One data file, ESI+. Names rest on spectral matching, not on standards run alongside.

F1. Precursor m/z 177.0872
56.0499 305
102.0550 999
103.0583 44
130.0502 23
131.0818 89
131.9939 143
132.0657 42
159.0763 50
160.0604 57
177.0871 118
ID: C6H13N2O4+; most likely C6H12N2O4 as [M+H]+. No structure assigned. (p = 1.00). Retention 0.9 min.
Chance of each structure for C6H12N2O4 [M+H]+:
  Ethylenediaminediacetic acid, O=C(O)CNCCNCC(=O)O, p=0.48
  2-[2-aminoethyl(carboxymethyl)amino]acetic acid, NCCN(CC(=O)O)CC(=O)O, p=0.32
  something else, p=0.20
Peaks:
  177.0871 = C6H13N2O4+ (precursor)
  160.0604 = C6H10NO4+ loss of NH3
  159.0763 = C6H11N2O3+ loss of H2O
  132.0657 = C5H10NO3+ loss of CH3NO
  131.0818 = C5H11N2O2+ loss of CH2O2
  102.0550 = C4H8NO2+ loss of C2H5NO2
  56.0499 = C3H6N+

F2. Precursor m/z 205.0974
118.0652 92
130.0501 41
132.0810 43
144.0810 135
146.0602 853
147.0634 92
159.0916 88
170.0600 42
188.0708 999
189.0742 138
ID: Putatively Tryptophan (C11H12N2O2, [M+H]+): NC(Cc1c[nH]c2ccccc12)C(=O)O Could also be O=C(O)CNCc1c[nH]c2ccccc12. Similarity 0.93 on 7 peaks. Retention 1.0 min.
Peaks:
  188.0708 = C11H10NO2+ loss of NH3
  170.0600 = C11H8NO+ loss of H2O + NH3
  159.0916 = C10H11N2+ loss of CH2O2
  146.0602 = C9H8NO+ loss of C2H5NO
  144.0810 = C10H10N+ loss of CH3NO2
  132.0810 = C9H10N+ loss of C2H3NO2
  118.0652 = C8H8N+ loss of C3H5NO2

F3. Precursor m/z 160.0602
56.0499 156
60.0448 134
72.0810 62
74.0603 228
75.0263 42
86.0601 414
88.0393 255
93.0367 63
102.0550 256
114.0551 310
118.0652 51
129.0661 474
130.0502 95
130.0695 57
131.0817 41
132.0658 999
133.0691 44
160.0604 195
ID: Ion formula C6H10NO4+; adduct and structure open. Possibly formed in the source. (p = 0.98). Retention 1.0 min.
Peaks:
  160.0604 = C6H10NO4+ (precursor)
  132.0658 = C5H10NO3+ loss of CO
  130.0502 = C5H8NO3+ loss of CH2O
  114.0551 = C5H8NO2+ loss of CH2O2
  102.0550 = C4H8NO2+ loss of C2H2O2
  88.0393 = C3H6NO2+ loss of C3H4O2
  86.0601 = C4H8NO+ loss of C2H2O3
  74.0603 = C3H8NO+ loss of C3H2O3
  72.0810 = C4H10N+ loss of C2O4
  60.0448 = C2H6NO+
  56.0499 = C3H6N+

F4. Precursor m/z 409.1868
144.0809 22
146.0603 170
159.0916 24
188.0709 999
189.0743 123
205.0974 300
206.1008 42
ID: Ion formula C22H25N4O4+; adduct and structure open. (p = 0.99). Retention 1.0 min.
Chance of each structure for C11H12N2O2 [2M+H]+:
  Tryptophan, NC(Cc1c[nH]c2ccccc12)C(=O)O, p=0.30
  something else, p=0.70
Peaks:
  205.0974 = C11H13N2O2+
  188.0709 = C11H10NO2+
  146.0603 = C9H8NO+

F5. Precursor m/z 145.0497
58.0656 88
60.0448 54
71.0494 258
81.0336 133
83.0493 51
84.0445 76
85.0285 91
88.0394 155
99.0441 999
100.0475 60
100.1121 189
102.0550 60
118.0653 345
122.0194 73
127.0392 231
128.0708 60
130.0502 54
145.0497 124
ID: Ion formula C6H9O4+; adduct and structure open. (p = 1.00). Retention 1.1 min.
Peaks:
  145.0497 = C6H9O4+ (precursor)
  127.0392 = C6H7O3+ loss of H2O
  99.0441 = C5H7O2+ loss of CH2O2
  85.0285 = C4H5O2+ loss of C2H4O2
  83.0493 = C5H7O+ loss of CH2O3
  81.0336 = C5H5O+ loss of CH2O2 + H2O
  71.0494 = C4H7O+ loss of C2H2O3

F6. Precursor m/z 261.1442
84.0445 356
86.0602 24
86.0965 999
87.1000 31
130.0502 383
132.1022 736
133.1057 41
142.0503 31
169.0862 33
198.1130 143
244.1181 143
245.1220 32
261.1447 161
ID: [M+H]+, C11H20N2O5, CC(C)CC(NC(=O)CCC(N)C(=O)O)C(=O)O, gamma-Glutamylleucine [level 2] Regioisomers cannot be ruled out by MS2. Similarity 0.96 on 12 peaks. Retention 1.1 min.
Peaks:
  261.1447 = C11H21N2O5+ (precursor)
  244.1181 = C11H18NO5+ loss of NH3
  198.1130 = C10H16NO3+ loss of CH5NO2
  169.0862 = C9H13O3+ loss of C2H8N2O2
  142.0503 = C6H8NO3+
  132.1022 = C6H14NO2+
  130.0502 = C5H8NO3+
  86.0965 = C5H12N+
  86.0602 = C4H8NO+
  84.0445 = C4H6NO+

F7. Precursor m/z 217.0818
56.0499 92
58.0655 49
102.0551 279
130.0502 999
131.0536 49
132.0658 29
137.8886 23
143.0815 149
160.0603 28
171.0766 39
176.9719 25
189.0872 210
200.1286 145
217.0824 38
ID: Ion formula C8H13N2O5+; adduct and structure open. (p = 0.98). Retention 1.2 min.
Peaks:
  217.0824 = C8H13N2O5+ (precursor)
  189.0872 = C7H13N2O4+ loss of CO
  143.0815 = C6H11N2O2+ loss of C2H2O3
  130.0502 = C5H8NO3+ loss of C3H5NO2
  102.0551 = C4H8NO2+
  58.0655 = C3H8N+
  56.0499 = C3H6N+

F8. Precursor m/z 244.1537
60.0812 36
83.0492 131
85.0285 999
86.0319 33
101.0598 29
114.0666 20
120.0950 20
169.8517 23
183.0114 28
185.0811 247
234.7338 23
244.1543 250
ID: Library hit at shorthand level: CAR 5:1 | C12H22NO4 | [M]+. Double-bond position and branching are not determined. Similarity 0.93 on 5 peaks. Retention 1.2 min.
Peaks:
  244.1543 = C12H22NO4+ (precursor)
  185.0811 = C9H13O4+ loss of C3H9N
  101.0598 = C5H9O2+
  85.0285 = C4H5O2+
  83.0492 = C5H7O+
  60.0812 = C3H10N+

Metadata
Source: Homo sapiens
Mass spectrometer: Q Exactive
Study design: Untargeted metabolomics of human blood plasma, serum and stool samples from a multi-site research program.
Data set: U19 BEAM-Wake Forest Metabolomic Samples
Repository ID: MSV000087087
